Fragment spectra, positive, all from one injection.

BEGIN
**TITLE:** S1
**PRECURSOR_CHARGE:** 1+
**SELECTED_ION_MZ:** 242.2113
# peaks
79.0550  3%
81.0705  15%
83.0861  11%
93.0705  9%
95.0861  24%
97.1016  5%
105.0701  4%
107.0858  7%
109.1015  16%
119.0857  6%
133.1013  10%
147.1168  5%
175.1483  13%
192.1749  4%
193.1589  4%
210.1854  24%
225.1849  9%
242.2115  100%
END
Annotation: Ion formula C14H28NO2+; adduct and structure open. Observed at 561 s.
Peak assignments: 242.2115 precursor; 225.1849 C14H25O2+; 210.1854 C13H24NO+; 193.1589 C13H21O+; 192.1749 C13H22N+; 175.1483 C13H19+; 147.1168 C11H15+; 133.1013 C10H13+; 119.0857 C9H11+; 109.1015 C8H13+; 107.0858 C8H11+; 105.0701 C8H9+; 97.1016 C7H13+; 95.0861 C7H11+; 93.0705 C7H9+; 83.0861 C6H11+; 81.0705 C6H9+; 79.0550 C6H7+

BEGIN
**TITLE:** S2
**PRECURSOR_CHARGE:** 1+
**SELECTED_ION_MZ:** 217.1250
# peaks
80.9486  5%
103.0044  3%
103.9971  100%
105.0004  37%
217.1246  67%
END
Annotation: No annotation. Observed at 565 s.

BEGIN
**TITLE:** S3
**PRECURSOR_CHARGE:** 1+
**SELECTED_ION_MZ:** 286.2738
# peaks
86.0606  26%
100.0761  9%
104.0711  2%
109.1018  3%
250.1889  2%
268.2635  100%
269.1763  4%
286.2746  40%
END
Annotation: Likely formula C17H35NO2 ([M+H]+, ion C17H36NO2+). Observed at 566 s.
Peak assignments: 286.2746 precursor; 268.2635 C17H34NO+; 100.0761 C5H10NO+; 86.0606 C4H8NO+

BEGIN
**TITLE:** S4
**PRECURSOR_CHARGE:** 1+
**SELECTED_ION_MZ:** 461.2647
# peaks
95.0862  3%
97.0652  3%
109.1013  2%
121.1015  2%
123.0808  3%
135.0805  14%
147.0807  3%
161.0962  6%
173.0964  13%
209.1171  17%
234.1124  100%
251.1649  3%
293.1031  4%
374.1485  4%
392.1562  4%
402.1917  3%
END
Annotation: Likely formula C25H33NO6 ([M+NH4]+, ion C25H37N2O6+). Class: Benzene and substituted derivatives. Observed at 568 s.
Peak assignments: 293.1031 C15H17O6+; 234.1124 C13H16NO3+; 209.1171 C12H17O3+; 173.0964 C12H13O+; 161.0962 C11H13O+; 135.0805 C9H11O+
Structure candidates for C25H33NO6 [M+NH4]+, most likely first: 0.20 CC(C)OCC(O)COc1ccc(C(C)(C)c2ccc(OCC3CNC(=O)O3)cc2)cc1 (in silico); 0.80 other

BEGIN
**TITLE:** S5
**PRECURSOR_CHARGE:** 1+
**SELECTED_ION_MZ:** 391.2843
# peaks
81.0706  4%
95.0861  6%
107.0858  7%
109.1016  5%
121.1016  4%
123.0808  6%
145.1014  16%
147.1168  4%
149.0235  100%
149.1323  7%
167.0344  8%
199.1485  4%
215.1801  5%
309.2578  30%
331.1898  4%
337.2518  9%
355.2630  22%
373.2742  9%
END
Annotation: [M+H]+ of C24H38O4. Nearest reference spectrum 12-Ketolithocholic acid, CC(CCC(=O)O)C1CCC2C3CCC4CC(O)CCC4(C)C3CC(=O)C12C; the fit is partial, so an isomer is as likely. (Lipids and lipid-like molecules > Steroids and steroid derivatives). Observed at 572 s.
Peak assignments: 373.2742 C24H37O3+; 355.2630 C24H35O2+; 309.2578 C23H33+; 215.1801 C16H23+; 199.1485 C15H19+; 167.0344 C8H7O4+; 149.1323 C11H17+; 149.0235 C8H5O3+; 147.1168 C11H15+; 145.1014 C11H13+; 121.1016 C9H13+; 109.1016 C8H13+; 107.0858 C8H11+; 95.0861 C7H11+; 81.0706 C6H9+

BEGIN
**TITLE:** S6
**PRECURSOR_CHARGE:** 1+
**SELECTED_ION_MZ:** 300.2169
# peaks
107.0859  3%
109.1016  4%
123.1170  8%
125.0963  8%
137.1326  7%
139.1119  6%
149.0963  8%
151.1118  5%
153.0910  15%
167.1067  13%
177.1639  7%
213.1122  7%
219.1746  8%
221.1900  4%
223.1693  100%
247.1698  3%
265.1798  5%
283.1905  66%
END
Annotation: Ion formula C16H30NO4+; adduct and structure open. Observed at 574 s.
Peak assignments: 283.1905 C16H27O4+; 265.1798 C16H25O3+; 223.1693 C14H23O2+; 219.1746 C15H23O+; 213.1122 C11H17O4+; 177.1639 C13H21+; 167.1067 C10H15O2+; 153.0910 C9H13O2+; 151.1118 C10H15O+; 149.0963 C10H13O+; 139.1119 C9H15O+; 137.1326 C10H17+; 125.0963 C8H13O+; 123.1170 C9H15+

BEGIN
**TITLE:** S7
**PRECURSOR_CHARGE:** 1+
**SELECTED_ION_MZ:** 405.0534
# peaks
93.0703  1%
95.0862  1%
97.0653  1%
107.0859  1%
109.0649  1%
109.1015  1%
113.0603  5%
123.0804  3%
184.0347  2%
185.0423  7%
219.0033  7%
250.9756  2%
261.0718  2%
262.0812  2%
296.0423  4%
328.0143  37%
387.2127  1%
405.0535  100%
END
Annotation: Likely formula C24H18ClS2 ([M]+, ion C24H18ClS2+). Class: Thioethers. Observed at 574 s.
Peak assignments: 405.0535 precursor; 328.0143 C18H13ClS2+•; 296.0423 C18H13ClS+•; 250.9756 C12H8ClS2+; 219.0033 C12H8ClS+; 185.0423 C12H9S+
Structure candidates for C24H18ClS2 [M]+, most likely first: 0.15 Clc1ccc(Sc2ccc([S+](c3ccccc3)c3ccccc3)cc2)cc1 (in silico); 0.06 (4-chlorophenyl)-phenyl-(4-phenylsulfanylphenyl)sulfanium, Clc1ccc([S+](c2ccccc2)c2ccc(Sc3ccccc3)cc2)cc1; 0.79 other

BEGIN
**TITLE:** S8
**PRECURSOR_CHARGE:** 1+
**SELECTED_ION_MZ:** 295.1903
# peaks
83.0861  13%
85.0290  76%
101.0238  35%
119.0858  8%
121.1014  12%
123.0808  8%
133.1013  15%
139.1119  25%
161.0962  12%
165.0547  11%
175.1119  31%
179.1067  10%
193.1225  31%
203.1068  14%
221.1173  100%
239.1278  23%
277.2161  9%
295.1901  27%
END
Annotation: Likely formula C17H26O4 ([M+H]+, ion C17H27O4+). Observed at 575 s.
Peak assignments: 295.1901 precursor; 239.1278 C13H19O4+; 221.1173 C13H17O3+; 193.1225 C12H17O2+; 179.1067 C11H15O2+; 175.1119 C12H15O+; 165.0547 C9H9O3+; 161.0962 C11H13O+; 139.1119 C9H15O+; 133.1013 C10H13+; 121.1014 C9H13+; 119.0858 C9H11+; 101.0238 C4H5O3+; 85.0290 C4H5O2+; 83.0861 C6H11+

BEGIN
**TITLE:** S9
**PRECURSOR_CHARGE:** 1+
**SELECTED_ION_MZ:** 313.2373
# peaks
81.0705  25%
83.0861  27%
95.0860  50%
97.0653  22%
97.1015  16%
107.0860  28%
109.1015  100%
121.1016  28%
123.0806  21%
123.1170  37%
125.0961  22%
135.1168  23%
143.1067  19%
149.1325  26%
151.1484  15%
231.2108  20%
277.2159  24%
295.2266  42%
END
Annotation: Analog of Nephrosteranic acid (CCCCCCCCCCCC1OC(=O)C(C)C1C(=O)O); mass difference +14.0157, +CH2. 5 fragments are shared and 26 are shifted. So [M+H]+ of C18H32O4. The scaffold is a hypothesis. Observed at 576 s.
Peak assignments: 295.2266 C18H31O3+; 277.2159 C18H29O2+; 231.2108 C17H27+; 151.1484 C11H19+; 149.1325 C11H17+; 135.1168 C10H15+; 125.0961 C8H13O+; 123.1170 C9H15+; 121.1016 C9H13+; 109.1015 C8H13+; 107.0860 C8H11+; 97.1015 C7H13+; 97.0653 C6H9O+; 95.0860 C7H11+; 83.0861 C6H11+; 81.0705 C6H9+

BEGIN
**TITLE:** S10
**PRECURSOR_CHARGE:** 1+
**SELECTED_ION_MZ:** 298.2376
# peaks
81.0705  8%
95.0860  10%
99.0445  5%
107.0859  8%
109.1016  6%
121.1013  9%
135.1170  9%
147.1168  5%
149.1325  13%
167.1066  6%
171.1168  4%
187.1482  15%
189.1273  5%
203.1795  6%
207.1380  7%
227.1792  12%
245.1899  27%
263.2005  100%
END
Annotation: Likely formula C17H28O3 ([M+NH4]+, ion C17H32NO3+). Observed at 578 s.
Peak assignments: 263.2005 C17H27O2+; 245.1899 C17H25O+; 227.1792 C17H23+; 203.1795 C15H23+; 187.1482 C14H19+; 167.1066 C10H15O2+; 149.1325 C11H17+; 147.1168 C11H15+; 135.1170 C10H15+; 121.1013 C9H13+; 109.1016 C8H13+; 107.0859 C8H11+; 99.0445 C5H7O2+; 95.0860 C7H11+; 81.0705 C6H9+

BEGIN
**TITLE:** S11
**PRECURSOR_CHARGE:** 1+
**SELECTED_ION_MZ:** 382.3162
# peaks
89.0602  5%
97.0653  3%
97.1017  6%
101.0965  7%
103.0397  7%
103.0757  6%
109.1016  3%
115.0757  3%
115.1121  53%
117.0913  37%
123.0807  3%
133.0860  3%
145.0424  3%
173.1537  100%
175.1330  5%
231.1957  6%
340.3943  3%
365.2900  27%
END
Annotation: Likely formula C19H40O6 ([M+NH4]+, ion C19H44NO6+). Class: Organooxygen compounds. Observed at 579 s.
Peak assignments: 365.2900 C19H41O6+; 175.1330 C9H19O3+; 173.1537 C10H21O2+; 117.0913 C6H13O2+; 115.1121 C7H15O+; 103.0757 C5H11O2+; 103.0397 C4H7O3+; 101.0965 C6H13O+; 97.1017 C7H13+; 89.0602 C4H9O2+
Structure candidates for C19H40O6 [M+NH4]+, most likely first: 0.47 5,8,11,14-tetramethyl-4,7,10,13,16-pentaoxaicosan-2-ol, CCCCOCC(C)OCC(C)OCC(C)OCC(C)OCC(C)O; 0.11 CCCCOC(C)COC(C)COC(C)COC(C)COC(C)CO; 0.09 CC(C)COC(C)COC(C)COC(C)COC(C)COC(C)CO; 0.33 other

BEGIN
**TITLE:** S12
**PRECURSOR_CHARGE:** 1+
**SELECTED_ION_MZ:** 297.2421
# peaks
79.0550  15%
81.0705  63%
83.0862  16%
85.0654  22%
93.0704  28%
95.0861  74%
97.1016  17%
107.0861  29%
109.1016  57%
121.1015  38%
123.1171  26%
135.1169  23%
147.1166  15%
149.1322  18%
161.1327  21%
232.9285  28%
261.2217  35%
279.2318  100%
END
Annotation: Ion formula C18H33O3+; adduct and structure open. Observed at 581 s.
Peak assignments: 279.2318 C18H31O2+; 261.2217 C18H29O+; 161.1327 C12H17+; 149.1322 C11H17+; 147.1166 C11H15+; 135.1169 C10H15+; 123.1171 C9H15+; 121.1015 C9H13+; 109.1016 C8H13+; 107.0861 C8H11+; 97.1016 C7H13+; 95.0861 C7H11+; 93.0704 C7H9+; 85.0654 C5H9O+; 83.0862 C6H11+; 81.0705 C6H9+; 79.0550 C6H7+

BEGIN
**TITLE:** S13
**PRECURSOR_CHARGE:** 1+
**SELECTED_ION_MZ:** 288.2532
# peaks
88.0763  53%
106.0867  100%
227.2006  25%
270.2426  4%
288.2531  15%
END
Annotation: [M+H]+ of C16H33NO3: Lauryl diethanolamide, CCCCCCCCCCCC(=O)N(CCO)CCO, or an isomer much like it. Class: Fatty Acyls. Observed at 581 s.
Peak assignments: 288.2531 precursor; 227.2006 C14H27O2+; 106.0867 C4H12NO2+; 88.0763 C4H10NO+
Structure candidates for C16H33NO3 [M+H]+, most likely first: 0.16 Lauryl diethanolamide, CCCCCCCCCCCC(=O)N(CCO)CCO; 0.84 other

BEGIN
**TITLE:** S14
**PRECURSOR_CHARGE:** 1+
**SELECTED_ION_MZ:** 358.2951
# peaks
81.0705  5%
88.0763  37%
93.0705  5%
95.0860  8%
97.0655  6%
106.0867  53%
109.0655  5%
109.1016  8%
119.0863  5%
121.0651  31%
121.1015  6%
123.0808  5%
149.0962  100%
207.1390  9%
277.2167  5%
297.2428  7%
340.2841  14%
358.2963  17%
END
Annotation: Ion formula C20H40NO4+; adduct and structure open. Another ion of the same compound would help confirm this. Observed at 582 s.
Peak assignments: 358.2963 precursor; 297.2428 C18H33O3+; 277.2167 C18H29O2+; 149.0962 C10H13O+; 121.1015 C9H13+; 121.0651 C8H9O+; 119.0863 C9H11+; 109.1016 C8H13+; 109.0655 C7H9O+; 106.0867 C4H12NO2+; 97.0655 C6H9O+; 95.0860 C7H11+; 93.0705 C7H9+; 88.0763 C4H10NO+; 81.0705 C6H9+

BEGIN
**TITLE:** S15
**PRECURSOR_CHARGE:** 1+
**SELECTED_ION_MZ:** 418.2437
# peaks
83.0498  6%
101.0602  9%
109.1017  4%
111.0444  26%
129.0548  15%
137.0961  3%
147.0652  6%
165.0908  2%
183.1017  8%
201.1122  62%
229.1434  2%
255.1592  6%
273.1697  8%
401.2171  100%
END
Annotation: Ion formula C20H36NO8+; adduct and structure open. Class: Carboxylic acids and derivatives. Observed at 583 s.
Peak assignments: 401.2171 C20H33O8+; 273.1697 C14H25O5+; 255.1592 C14H23O4+; 201.1122 C10H17O4+; 183.1017 C10H15O3+; 147.0652 C6H11O4+; 129.0548 C6H9O3+; 111.0444 C6H7O2+; 101.0602 C5H9O2+; 83.0498 C5H7O+

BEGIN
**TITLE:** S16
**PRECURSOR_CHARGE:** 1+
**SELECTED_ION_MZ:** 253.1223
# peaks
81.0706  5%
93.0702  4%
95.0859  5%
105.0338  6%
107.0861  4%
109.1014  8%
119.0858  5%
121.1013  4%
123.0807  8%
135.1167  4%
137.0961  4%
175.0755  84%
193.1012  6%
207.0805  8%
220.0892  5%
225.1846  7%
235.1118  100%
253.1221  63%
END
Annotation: Likely formula C17H16O2 ([M+H]+, ion C17H17O2+). Observed at 586 s.
Peak assignments: 253.1221 precursor; 235.1118 C17H15O+; 207.0805 C15H11O+; 193.1012 C15H13+; 175.0755 C11H11O2+; 119.0858 C9H11+; 107.0861 C8H11+; 105.0338 C7H5O+; 95.0859 C7H11+; 81.0706 C6H9+

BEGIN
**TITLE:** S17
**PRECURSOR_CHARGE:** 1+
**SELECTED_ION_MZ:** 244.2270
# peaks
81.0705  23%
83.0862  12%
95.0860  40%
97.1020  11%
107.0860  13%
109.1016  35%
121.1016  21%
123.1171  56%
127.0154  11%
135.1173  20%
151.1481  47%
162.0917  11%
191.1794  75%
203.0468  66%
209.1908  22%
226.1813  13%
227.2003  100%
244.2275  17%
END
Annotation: Likely formula C14H26O2 ([M+NH4]+, ion C14H30NO2+). Observed at 589 s.
Peak assignments: 244.2275 precursor; 227.2003 C14H27O2+; 209.1908 C14H25O+; 191.1794 C14H23+; 151.1481 C11H19+; 123.1171 C9H15+; 121.1016 C9H13+; 109.1016 C8H13+; 107.0860 C8H11+; 97.1020 C7H13+; 95.0860 C7H11+; 83.0862 C6H11+; 81.0705 C6H9+

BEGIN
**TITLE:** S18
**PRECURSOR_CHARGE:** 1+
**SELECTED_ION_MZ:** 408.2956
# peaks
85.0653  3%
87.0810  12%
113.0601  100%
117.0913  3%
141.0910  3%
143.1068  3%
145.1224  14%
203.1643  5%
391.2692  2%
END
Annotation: Likely formula C20H38O7 ([M+NH4]+, ion C20H42NO7+). Observed at 593 s.
Peak assignments: 203.1643 C11H23O3+; 145.1224 C8H17O2+; 113.0601 C6H9O2+; 87.0810 C5H11O+

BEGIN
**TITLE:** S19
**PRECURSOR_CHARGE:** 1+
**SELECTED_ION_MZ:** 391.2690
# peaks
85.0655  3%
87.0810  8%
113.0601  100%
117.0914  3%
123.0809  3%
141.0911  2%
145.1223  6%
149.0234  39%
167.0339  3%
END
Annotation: Ion formula C20H39O7+; adduct and structure open. Another ion of the same compound would help confirm this. Observed at 594 s.
Peak assignments: 149.0234 C8H5O3+; 145.1223 C8H17O2+; 113.0601 C6H9O2+; 87.0810 C5H11O+

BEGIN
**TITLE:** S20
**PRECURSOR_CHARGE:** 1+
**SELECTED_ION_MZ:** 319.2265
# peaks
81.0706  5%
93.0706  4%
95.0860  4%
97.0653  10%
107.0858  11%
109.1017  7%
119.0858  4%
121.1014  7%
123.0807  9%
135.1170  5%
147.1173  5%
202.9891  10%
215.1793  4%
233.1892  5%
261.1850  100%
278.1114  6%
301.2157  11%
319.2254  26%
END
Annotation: Ion formula C20H31O3+; adduct and structure open. Observed at 595 s.
Peak assignments: 319.2254 precursor; 261.1850 C17H25O2+; 147.1173 C11H15+; 135.1170 C10H15+; 121.1014 C9H13+; 119.0858 C9H11+; 109.1017 C8H13+; 107.0858 C8H11+; 97.0653 C6H9O+; 95.0860 C7H11+; 81.0706 C6H9+

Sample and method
Instrument: Q Exactive
Sample: run type: blank
Study: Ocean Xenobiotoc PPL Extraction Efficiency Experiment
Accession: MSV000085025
